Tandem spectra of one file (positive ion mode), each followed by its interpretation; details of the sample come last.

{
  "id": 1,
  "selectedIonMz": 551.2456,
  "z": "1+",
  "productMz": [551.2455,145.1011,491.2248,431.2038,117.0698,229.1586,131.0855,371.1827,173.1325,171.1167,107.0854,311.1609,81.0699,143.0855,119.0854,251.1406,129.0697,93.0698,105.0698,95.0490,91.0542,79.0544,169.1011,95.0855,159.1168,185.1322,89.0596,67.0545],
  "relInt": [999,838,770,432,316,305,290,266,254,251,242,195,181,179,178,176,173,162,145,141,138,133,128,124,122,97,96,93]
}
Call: Likely formula C26H40O11 ([M+Na]+, ion C26H40NaO11+). (p = 0.99). tR 317 s.

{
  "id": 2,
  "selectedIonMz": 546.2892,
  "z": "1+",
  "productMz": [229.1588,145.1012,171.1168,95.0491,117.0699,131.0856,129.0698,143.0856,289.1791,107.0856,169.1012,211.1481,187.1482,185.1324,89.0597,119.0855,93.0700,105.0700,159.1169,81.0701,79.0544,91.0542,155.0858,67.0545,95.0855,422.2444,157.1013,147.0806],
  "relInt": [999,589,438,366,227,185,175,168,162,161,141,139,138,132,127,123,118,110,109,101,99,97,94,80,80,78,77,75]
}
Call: Likely formula C26H40O11 ([M+NH4]+, ion C26H44NO11+). (p = 0.99). tR 317 s.

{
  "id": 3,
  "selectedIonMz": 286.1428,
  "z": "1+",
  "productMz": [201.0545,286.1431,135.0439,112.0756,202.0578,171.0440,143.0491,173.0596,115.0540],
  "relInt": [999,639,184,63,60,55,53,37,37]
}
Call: Losses: C5H11N (piperidine) to 201.0545. [M+H]+, C17H19NO3, O=C(C=CC=Cc1ccc2c(c1)OCO2)N1CCCCC1, Piperine [level 2]. tR 317 s.

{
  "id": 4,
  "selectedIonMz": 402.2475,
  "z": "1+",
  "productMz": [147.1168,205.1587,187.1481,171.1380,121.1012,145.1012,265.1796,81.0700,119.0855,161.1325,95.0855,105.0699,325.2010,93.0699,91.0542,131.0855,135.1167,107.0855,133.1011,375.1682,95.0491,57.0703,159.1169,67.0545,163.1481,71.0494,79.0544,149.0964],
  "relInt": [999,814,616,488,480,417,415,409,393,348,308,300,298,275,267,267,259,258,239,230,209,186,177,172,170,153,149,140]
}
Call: Peaks explained: 205.1587 C14H21O+, 147.1168 C11H15+. Likely formula C20H32O7 ([M+NH4]+, ion C20H36NO7+). (p = 0.99). tR 319 s.

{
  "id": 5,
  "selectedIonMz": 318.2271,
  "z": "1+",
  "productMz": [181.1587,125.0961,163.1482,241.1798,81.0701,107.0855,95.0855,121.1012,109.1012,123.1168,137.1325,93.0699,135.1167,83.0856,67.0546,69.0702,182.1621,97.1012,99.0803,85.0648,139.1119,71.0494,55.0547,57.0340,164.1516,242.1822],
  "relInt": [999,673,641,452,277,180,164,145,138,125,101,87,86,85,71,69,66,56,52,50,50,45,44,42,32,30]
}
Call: Assigned ions: 181.1587 C12H21O+, 163.1482 C12H19+, 125.0961 C8H13O+. Likely formula C16H28O5 ([M+NH4]+, ion C16H32NO5+). (p = 0.93). tR 320 s.

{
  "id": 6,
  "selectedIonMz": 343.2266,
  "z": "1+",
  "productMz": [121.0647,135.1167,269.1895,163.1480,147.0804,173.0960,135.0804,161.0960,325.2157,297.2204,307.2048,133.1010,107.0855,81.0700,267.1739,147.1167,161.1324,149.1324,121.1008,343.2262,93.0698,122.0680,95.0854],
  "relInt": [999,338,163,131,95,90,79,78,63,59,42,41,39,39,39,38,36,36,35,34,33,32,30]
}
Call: Assigned ions: 269.1895 C19H25O+, 173.0960 C12H13O+, 163.1480 C12H19+, 147.0804 C10H11O+, 135.1167 C10H15+, 121.0647 C8H9O+. Likely formula C22H30O3 ([M+H]+, ion C22H31O3+). (p = 0.98). tR 320 s.
Structure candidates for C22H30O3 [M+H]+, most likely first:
3-oxo-23,24-bisnorchola-1,4-dien-22-oate, CC(C(=O)O)C1CCC2C3CCC4=CC(=O)C=CC4(C)C3CCC12C: 0.34
none of these: 0.66

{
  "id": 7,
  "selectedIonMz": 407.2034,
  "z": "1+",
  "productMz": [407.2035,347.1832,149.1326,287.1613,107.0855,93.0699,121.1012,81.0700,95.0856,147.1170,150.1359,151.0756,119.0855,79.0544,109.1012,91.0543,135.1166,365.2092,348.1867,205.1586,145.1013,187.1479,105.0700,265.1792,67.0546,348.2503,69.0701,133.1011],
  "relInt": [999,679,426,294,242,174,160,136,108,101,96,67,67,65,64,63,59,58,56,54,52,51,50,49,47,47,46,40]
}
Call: Assigned ions: 347.1832 C18H28NaO5+, 287.1613 C16H24NaO3+, 149.1326 C11H17+. Likely formula C20H32O7 ([M+Na]+, ion C20H32NaO7+). (p = 0.96). tR 320 s.

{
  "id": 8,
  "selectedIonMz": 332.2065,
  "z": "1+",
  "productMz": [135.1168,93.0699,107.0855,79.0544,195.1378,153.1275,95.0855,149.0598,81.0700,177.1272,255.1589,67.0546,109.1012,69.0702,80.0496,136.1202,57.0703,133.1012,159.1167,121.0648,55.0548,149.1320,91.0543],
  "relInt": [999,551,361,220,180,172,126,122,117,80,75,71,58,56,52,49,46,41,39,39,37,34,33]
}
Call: Likely formula C16H26O6 ([M+NH4]+, ion C16H30NO6+). (p = 0.95). tR 321 s.

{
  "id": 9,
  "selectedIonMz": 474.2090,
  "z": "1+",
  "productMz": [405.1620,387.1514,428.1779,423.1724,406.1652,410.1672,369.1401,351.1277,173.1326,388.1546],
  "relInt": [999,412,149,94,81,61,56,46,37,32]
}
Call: Unassigned. tR 321 s.

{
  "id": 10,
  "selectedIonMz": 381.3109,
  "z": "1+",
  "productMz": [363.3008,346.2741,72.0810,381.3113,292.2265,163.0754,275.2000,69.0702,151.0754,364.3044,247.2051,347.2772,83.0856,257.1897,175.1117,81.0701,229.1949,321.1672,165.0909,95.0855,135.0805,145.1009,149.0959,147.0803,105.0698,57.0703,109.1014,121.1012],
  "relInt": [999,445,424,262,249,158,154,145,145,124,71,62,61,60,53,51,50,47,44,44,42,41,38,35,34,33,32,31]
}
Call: Likely formula C22H40N2O3 ([M+H]+, ion C22H41N2O3+). (p = 0.94). tR 322 s.

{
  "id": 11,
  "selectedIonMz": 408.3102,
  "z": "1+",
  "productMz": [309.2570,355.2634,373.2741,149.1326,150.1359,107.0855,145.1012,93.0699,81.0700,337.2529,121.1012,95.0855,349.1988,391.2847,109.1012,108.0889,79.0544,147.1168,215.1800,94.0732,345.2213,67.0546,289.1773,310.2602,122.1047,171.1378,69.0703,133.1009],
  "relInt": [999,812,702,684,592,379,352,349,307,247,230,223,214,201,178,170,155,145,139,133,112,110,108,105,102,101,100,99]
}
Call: Main product ions: 355.2634 C24H35O2+, 309.2570 C23H33+. [M+NH4]+ of C24H38O4. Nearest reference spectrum 12-Ketolithocholic acid, C1CC2(C)C(CCC3C2CC(=O)C2(C)C(C(C)CCC(=O)O)CCC32)CC1O; the fit is partial, so an isomer is as likely. tR 324 s.

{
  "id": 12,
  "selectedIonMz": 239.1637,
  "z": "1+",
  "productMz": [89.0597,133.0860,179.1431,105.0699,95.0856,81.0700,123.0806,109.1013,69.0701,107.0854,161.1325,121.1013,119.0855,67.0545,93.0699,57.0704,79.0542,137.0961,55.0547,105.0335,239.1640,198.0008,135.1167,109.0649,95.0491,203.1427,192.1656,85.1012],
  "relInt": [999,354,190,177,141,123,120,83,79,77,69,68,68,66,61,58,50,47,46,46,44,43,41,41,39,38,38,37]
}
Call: Composition C14H23O3+; not identified further. (p = 0.99). tR 324 s.

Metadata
Organism or sample type: Homo sapiens
MS platform: Q Exactive
Study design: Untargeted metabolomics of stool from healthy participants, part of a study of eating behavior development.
Extract: ethanol-water (9:1)
Method: C18 RP-UHPLC, Q Exactive, positive mode
Clinical group: healthy
Material: stool
Data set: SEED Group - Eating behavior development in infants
